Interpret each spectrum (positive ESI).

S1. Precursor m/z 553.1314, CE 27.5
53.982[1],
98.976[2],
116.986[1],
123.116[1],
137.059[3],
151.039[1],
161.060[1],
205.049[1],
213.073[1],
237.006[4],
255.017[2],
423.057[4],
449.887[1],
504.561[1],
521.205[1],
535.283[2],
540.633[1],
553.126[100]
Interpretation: Unassigned.

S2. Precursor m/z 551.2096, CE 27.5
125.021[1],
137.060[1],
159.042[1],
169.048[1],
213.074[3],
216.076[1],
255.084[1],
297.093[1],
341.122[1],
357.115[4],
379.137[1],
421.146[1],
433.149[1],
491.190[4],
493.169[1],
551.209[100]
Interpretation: Likely formula C25H36O12 ([M+Na]+, ion C25H36NaO12+).
Assigned peaks: 125.021: C4H6NaO3+; 137.060: C8H9O2+; 159.042: C8H8NaO2+; 169.048: C6H10NaO4+; 213.074: C8H14NaO5+; 216.076: C11H13NaO3+•; 255.084: C10H16NaO6+; 341.122: C14H22NaO8+; 357.115: C14H22NaO9+; 379.137: C17H24NaO8+; 421.146: C19H26NaO9+; 491.190: C23H32NaO10+; 551.209: precursor

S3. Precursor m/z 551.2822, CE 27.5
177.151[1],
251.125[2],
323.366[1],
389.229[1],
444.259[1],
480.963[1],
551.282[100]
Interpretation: No annotation.

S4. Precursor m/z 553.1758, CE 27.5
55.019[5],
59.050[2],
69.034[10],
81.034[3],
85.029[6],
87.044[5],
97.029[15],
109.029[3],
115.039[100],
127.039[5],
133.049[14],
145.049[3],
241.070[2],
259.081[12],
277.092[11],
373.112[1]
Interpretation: Tentative composition C22H33O16+.
Assigned peaks: 55.019: C3H3O+; 69.034: C4H5O+; 85.029: C4H5O2+; 87.044: C4H7O2+; 97.029: C5H5O2+; 115.039: C5H7O3+; 127.039: C6H7O3+; 133.049: C5H9O4+; 259.081: C11H15O7+; 277.092: C11H17O8+

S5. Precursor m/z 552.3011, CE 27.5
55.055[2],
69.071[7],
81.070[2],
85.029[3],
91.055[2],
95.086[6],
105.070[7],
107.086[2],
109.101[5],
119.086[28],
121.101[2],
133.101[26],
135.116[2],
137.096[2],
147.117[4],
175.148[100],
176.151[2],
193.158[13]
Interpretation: Likely formula C25H42O12 ([M+NH4]+, ion C25H46NO12+). Likely class: Prenol lipids.
Assigned peaks: 69.071: C5H9+; 95.086: C7H11+; 105.070: C8H9+; 109.101: C8H13+; 119.086: C9H11+; 133.101: C10H13+; 147.117: C11H15+; 175.148: C13H19+; 193.158: C13H21O+
Structure candidates for C25H42O12 [M+NH4]+, most likely first: 0.23 CC1=C(C=CC(C)OC2OC(CO)C(O)C(O)C2O)C(C)(C)CC(OC2OC(CO)C(O)C(O)C2O)C1; 0.06 3-hydroxy-beta-ionol 3-[glucosyl-(1->6)-glucoside], CC1=C(C=CC(C)O)C(C)(C)CC(OC2OC(COC3OC(CO)C(O)C(O)C3O)C(O)C(O)C2O)C1; 0.71 none of these

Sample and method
Organism listed for the study: Clematis chinensis
Acquired on: Q Exactive
Dataset: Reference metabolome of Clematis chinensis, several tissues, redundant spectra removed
